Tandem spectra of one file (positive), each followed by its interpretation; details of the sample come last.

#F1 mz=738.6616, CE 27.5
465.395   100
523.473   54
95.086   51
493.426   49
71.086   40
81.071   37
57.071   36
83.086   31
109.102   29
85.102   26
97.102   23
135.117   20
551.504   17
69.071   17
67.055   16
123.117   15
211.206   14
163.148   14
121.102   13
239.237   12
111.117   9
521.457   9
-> Level 3: TG 42:1 | C45H84O6 | [M+NH4]+. Observed at 17.7 min.
Annotated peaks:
57.071 C4H9+
67.055 C5H7+
69.071 C5H9+
71.086 C5H11+
81.071 C6H9+
83.086 C6H11+
85.102 C6H13+
95.086 C7H11+
97.102 C7H13+
109.102 C8H13+
111.117 C8H15+
163.148 C12H19+
211.206 C14H27O+
239.237 C16H31O+
465.395 C29H53O4+
493.426 C31H57O4+
521.457 C33H61O4+
523.473 C33H63O4+
551.504 C35H67O4+

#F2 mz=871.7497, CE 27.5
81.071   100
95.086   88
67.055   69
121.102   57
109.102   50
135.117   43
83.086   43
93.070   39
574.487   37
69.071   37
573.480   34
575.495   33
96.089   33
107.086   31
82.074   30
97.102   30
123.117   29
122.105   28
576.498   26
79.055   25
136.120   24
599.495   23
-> Composition C54H99N2O6+; not identified further. Another ion of the same compound would help confirm this. Estimated probability 0.91. Observed at 17.8 min.
Annotated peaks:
67.055 C5H7+
69.071 C5H9+
79.055 C6H7+
81.071 C6H9+
83.086 C6H11+
93.070 C7H9+
95.086 C7H11+
97.102 C7H13+
107.086 C8H11+
109.102 C8H13+
573.480 C36H63NO4+•
574.487 C36H64NO4+
575.495 C36H65NO4+•
599.495 C38H65NO4+•

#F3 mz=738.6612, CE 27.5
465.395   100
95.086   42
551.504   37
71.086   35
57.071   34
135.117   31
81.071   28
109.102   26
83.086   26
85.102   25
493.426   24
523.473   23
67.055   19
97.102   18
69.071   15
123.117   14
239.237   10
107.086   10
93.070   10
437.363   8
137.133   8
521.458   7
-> Level 3: TG 42:1 | C45H84O6 | [M+NH4]+. Only the total of carbons and double bonds is known. Observed at 17.9 min.
Annotated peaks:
57.071 C4H9+
67.055 C5H7+
69.071 C5H9+
71.086 C5H11+
81.071 C6H9+
83.086 C6H11+
85.102 C6H13+
93.070 C7H9+
95.086 C7H11+
97.102 C7H13+
107.086 C8H11+
109.102 C8H13+
137.133 C10H17+
239.237 C16H31O+
465.395 C29H53O4+
493.426 C31H57O4+
521.458 C33H61O4+
523.473 C33H63O4+
551.504 C35H67O4+

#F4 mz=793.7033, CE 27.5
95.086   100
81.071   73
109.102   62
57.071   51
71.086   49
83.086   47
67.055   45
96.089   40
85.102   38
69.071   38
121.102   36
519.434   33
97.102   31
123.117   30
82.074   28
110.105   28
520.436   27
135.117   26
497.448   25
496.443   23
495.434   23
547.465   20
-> Composition C48H93N2O6+; not identified further. Another ion of the same compound would help confirm this. Estimated probability 0.97. Observed at 17.9 min.
Annotated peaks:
57.071 C4H9+
67.055 C5H7+
69.071 C5H9+
71.086 C5H11+
81.071 C6H9+
83.086 C6H11+
85.102 C6H13+
95.086 C7H11+
97.102 C7H13+
109.102 C8H13+

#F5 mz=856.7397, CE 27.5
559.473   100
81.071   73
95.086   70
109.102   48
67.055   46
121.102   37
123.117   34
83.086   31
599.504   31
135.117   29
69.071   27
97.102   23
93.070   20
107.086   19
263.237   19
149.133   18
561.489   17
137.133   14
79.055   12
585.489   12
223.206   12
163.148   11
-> [M+NH4]+ of TG 51:5, C54H94O6 (rule-based lipid annotation). Observed at 18.0 min.
Annotated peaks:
67.055 C5H7+
69.071 C5H9+
79.055 C6H7+
81.071 C6H9+
83.086 C6H11+
93.070 C7H9+
95.086 C7H11+
97.102 C7H13+
107.086 C8H11+
109.102 C8H13+
137.133 C10H17+
163.148 C12H19+
223.206 C15H27O+
263.237 C18H31O+
559.473 C36H63O4+
561.489 C36H65O4+
585.489 C38H65O4+
599.504 C39H67O4+

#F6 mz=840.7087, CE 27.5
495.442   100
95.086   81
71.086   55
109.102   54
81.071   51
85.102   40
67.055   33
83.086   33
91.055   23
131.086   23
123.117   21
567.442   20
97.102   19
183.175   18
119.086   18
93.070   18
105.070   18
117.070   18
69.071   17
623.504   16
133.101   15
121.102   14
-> Level 3: TG 50:6 | C53H90O6 | [M+NH4]+. Only the total of carbons and double bonds is known. Observed at 17.9 min.
Annotated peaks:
67.055 C5H7+
69.071 C5H9+
71.086 C5H11+
81.071 C6H9+
83.086 C6H11+
85.102 C6H13+
91.055 C7H7+
93.070 C7H9+
95.086 C7H11+
97.102 C7H13+
105.070 C8H9+
109.102 C8H13+
117.070 C9H9+
119.086 C9H11+
131.086 C10H11+
133.101 C10H13+
183.175 C12H23O+
495.442 C31H59O4+
567.442 C37H59O4+

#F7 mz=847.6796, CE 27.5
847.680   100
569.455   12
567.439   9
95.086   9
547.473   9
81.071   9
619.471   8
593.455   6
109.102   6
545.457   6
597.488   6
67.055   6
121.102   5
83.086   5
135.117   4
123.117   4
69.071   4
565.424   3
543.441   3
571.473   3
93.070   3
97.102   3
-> Ion formula probably C53H92NaO6+. Observed at 18.0 min.
Annotated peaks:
67.055 C5H7+
69.071 C5H9+
81.071 C6H9+
83.086 C6H11+
93.070 C7H9+
95.086 C7H11+
97.102 C7H13+
109.102 C8H13+
543.441 C33H60NaO4+
565.424 C35H58NaO4+
567.439 C35H60NaO4+
569.455 C35H62NaO4+
593.455 C37H62NaO4+
597.488 C37H66NaO4+
619.471 C39H64NaO4+
847.680 C53H92NaO6+ precursor

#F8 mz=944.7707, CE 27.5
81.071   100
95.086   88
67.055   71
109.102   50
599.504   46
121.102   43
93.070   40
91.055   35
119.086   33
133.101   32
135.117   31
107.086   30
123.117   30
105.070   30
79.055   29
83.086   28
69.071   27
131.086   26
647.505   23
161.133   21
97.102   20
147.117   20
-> [M+NH4]+ of TG 58:10, C61H98O6 (rule-based lipid annotation). Observed at 17.9 min.
Annotated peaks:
67.055 C5H7+
69.071 C5H9+
79.055 C6H7+
81.071 C6H9+
83.086 C6H11+
91.055 C7H7+
93.070 C7H9+
95.086 C7H11+
97.102 C7H13+
105.070 C8H9+
107.086 C8H11+
109.102 C8H13+
119.086 C9H11+
131.086 C10H11+
133.101 C10H13+
147.117 C11H15+
161.133 C12H17+
647.505 C43H67O4+

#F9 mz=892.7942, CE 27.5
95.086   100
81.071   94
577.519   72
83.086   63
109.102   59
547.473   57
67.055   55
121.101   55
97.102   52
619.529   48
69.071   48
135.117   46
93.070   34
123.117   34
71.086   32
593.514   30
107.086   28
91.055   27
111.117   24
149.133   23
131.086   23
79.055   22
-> Ion formula probably C55H106NO7+. Observed at 17.8 min.
Annotated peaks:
67.055 C5H7+
69.071 C5H9+
71.086 C5H11+
79.055 C6H7+
81.071 C6H9+
83.086 C6H11+
91.055 C7H7+
93.070 C7H9+
95.086 C7H11+
97.102 C7H13+
107.086 C8H11+
109.102 C8H13+
111.117 C8H15+
131.086 C10H11+
547.473 C35H63O4+

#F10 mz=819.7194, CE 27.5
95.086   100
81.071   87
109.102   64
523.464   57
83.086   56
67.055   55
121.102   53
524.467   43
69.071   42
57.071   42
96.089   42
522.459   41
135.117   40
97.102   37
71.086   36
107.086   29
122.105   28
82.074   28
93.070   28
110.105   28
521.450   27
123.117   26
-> Composition C50H95N2O6+; not identified further. Another ion of the same compound would help confirm this. Estimated probability 0.90. Observed at 17.7 min.
Annotated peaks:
57.071 C4H9+
67.055 C5H7+
69.071 C5H9+
71.086 C5H11+
81.071 C6H9+
83.086 C6H11+
93.070 C7H9+
95.086 C7H11+
97.102 C7H13+
107.086 C8H11+
109.102 C8H13+

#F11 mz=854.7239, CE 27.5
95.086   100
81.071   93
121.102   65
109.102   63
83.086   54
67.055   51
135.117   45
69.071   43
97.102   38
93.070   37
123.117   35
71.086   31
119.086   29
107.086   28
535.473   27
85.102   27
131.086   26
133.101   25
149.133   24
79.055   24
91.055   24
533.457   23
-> Ion formula probably C54H96NO6+. Observed at 17.8 min.
Annotated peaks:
67.055 C5H7+
69.071 C5H9+
71.086 C5H11+
79.055 C6H7+
81.071 C6H9+
83.086 C6H11+
85.102 C6H13+
91.055 C7H7+
93.070 C7H9+
95.086 C7H11+
97.102 C7H13+
107.086 C8H11+
109.102 C8H13+
119.086 C9H11+
131.086 C10H11+
133.101 C10H13+
533.457 C34H61O4+
535.473 C34H63O4+

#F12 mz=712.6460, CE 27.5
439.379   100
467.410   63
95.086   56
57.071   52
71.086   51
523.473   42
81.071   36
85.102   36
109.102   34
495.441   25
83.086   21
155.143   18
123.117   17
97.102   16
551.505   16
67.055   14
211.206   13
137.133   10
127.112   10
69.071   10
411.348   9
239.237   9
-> Level 3: TG 40:0 | C43H82O6 | [M+NH4]+. Observed at 17.8 min.
Annotated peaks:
57.071 C4H9+
67.055 C5H7+
69.071 C5H9+
71.086 C5H11+
81.071 C6H9+
83.086 C6H11+
85.102 C6H13+
95.086 C7H11+
97.102 C7H13+
109.102 C8H13+
127.112 C8H15O+
137.133 C10H17+
155.143 C10H19O+
211.206 C14H27O+
239.237 C16H31O+
411.348 C25H47O4+
439.379 C27H51O4+
467.410 C29H55O4+
523.473 C33H63O4+
551.505 C35H67O4+

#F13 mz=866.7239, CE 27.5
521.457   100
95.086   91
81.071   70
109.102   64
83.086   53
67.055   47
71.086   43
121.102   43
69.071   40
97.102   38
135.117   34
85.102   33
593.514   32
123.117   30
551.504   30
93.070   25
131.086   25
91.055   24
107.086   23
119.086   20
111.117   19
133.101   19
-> Lipid: TG 52:7 (C55H92O6, [M+NH4]+). Observed at 17.9 min.
Annotated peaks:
67.055 C5H7+
69.071 C5H9+
71.086 C5H11+
81.071 C6H9+
83.086 C6H11+
85.102 C6H13+
91.055 C7H7+
93.070 C7H9+
95.086 C7H11+
97.102 C7H13+
107.086 C8H11+
109.102 C8H13+
111.117 C8H15+
119.086 C9H11+
131.086 C10H11+
133.101 C10H13+
521.457 C33H61O4+
551.504 C35H67O4+

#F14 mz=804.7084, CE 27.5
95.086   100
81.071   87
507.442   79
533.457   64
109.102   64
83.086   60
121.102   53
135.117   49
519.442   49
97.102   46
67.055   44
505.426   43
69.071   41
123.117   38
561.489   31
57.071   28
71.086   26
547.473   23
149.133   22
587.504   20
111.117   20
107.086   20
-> triacylglycerol; TG 47:3; C50H90O6; [M+NH4]+. Observed at 17.9 min.
Annotated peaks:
57.071 C4H9+
67.055 C5H7+
69.071 C5H9+
71.086 C5H11+
81.071 C6H9+
83.086 C6H11+
95.086 C7H11+
97.102 C7H13+
107.086 C8H11+
109.102 C8H13+
111.117 C8H15+
505.426 C32H57O4+
507.442 C32H59O4+
519.442 C33H59O4+
533.457 C34H61O4+
547.473 C35H63O4+
561.489 C36H65O4+

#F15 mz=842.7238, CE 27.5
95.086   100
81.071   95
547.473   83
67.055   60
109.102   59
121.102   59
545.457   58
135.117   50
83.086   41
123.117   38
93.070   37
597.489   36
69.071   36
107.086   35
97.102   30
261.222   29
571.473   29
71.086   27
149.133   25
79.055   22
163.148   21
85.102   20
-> triacylglycerol; TG 50:5; C53H92O6; [M+NH4]+. Sum composition; the individual chains are not resolved. Observed at 17.9 min.
Annotated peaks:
67.055 C5H7+
69.071 C5H9+
71.086 C5H11+
79.055 C6H7+
81.071 C6H9+
83.086 C6H11+
85.102 C6H13+
93.070 C7H9+
95.086 C7H11+
97.102 C7H13+
107.086 C8H11+
109.102 C8H13+
163.148 C12H19+
261.222 C18H29O+
545.457 C35H61O4+
547.473 C35H63O4+
571.473 C37H63O4+
597.489 C39H65O4+

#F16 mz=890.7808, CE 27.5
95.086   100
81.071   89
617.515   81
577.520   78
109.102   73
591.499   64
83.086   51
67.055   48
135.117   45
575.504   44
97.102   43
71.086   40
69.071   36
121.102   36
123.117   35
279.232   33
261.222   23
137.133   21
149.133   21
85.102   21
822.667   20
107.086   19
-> Ion formula probably C55H104NO7+. Observed at 17.7 min.
Annotated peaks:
67.055 C5H7+
69.071 C5H9+
71.086 C5H11+
81.071 C6H9+
83.086 C6H11+
85.102 C6H13+
95.086 C7H11+
97.102 C7H13+
107.086 C8H11+
109.102 C8H13+
137.133 C10H17+
575.504 C37H67O4+

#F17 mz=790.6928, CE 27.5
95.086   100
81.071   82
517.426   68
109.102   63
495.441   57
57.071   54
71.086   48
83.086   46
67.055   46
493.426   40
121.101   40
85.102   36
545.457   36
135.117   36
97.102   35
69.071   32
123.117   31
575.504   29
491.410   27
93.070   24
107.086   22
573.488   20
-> [M+NH4]+ of TG 46:3, C49H88O6 (rule-based lipid annotation). Sum composition; the individual chains are not resolved. Observed at 17.8 min.
Annotated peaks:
57.071 C4H9+
67.055 C5H7+
69.071 C5H9+
71.086 C5H11+
81.071 C6H9+
83.086 C6H11+
85.102 C6H13+
93.070 C7H9+
95.086 C7H11+
97.102 C7H13+
107.086 C8H11+
109.102 C8H13+
491.410 C31H55O4+
493.426 C31H57O4+
495.441 C31H59O4+
517.426 C33H57O4+
545.457 C35H61O4+
575.504 C37H67O4+

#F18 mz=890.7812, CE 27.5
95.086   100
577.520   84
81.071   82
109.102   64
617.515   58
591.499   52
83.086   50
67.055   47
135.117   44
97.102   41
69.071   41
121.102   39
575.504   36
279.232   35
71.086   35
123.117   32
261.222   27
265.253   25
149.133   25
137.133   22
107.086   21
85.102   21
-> Ion formula probably C55H104NO7+. Observed at 17.9 min.
Annotated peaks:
67.055 C5H7+
69.071 C5H9+
71.086 C5H11+
81.071 C6H9+
83.086 C6H11+
85.102 C6H13+
95.086 C7H11+
97.102 C7H13+
107.086 C8H11+
109.102 C8H13+
137.133 C10H17+
261.222 C18H29O+
265.253 C18H33O+
575.504 C37H67O4+
577.520 C37H69O4+

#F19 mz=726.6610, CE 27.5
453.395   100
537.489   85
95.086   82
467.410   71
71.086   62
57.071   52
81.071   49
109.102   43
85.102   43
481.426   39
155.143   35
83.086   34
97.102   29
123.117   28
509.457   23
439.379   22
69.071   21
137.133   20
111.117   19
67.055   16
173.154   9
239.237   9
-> [M+NH4]+ of TG 41:0, C44H84O6 (rule-based lipid annotation). Observed at 17.8 min.
Annotated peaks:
57.071 C4H9+
67.055 C5H7+
69.071 C5H9+
71.086 C5H11+
81.071 C6H9+
83.086 C6H11+
85.102 C6H13+
95.086 C7H11+
97.102 C7H13+
109.102 C8H13+
111.117 C8H15+
137.133 C10H17+
155.143 C10H19O+
173.154 C10H21O2+
239.237 C16H31O+
439.379 C27H51O4+
453.395 C28H53O4+
467.410 C29H55O4+
481.426 C30H57O4+
509.457 C32H61O4+
537.489 C34H65O4+

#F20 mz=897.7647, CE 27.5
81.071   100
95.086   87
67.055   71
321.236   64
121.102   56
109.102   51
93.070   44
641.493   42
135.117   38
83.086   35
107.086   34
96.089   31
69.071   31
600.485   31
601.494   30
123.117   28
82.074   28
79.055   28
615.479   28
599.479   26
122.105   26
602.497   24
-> Composition C56H101N2O6+; not identified further. Another ion of the same compound would help confirm this. Estimated probability 0.94. Observed at 18.0 min.
Annotated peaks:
67.055 C5H7+
69.071 C5H9+
79.055 C6H7+
81.071 C6H9+
83.086 C6H11+
93.070 C7H9+
95.086 C7H11+
107.086 C8H11+
109.102 C8H13+
599.479 C37H63N2O4+
615.479 C37H63N2O5+
641.493 C39H65N2O5+

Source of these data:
Organism or sample type: Homo sapiens
MS platform: Thermo Q Exactive Orbitrap
Preparation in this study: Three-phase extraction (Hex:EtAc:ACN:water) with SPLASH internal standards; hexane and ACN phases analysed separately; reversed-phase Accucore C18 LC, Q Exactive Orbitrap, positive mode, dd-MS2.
Sample: extract: hexane phase (neutral lipids); material: adipose tissue; clinical group: healthy; sample source: Gluteal WAT; chromatography: Reversed phase; Thermo Accucore C18 (150 x 2.1mm,2.6um)
Title: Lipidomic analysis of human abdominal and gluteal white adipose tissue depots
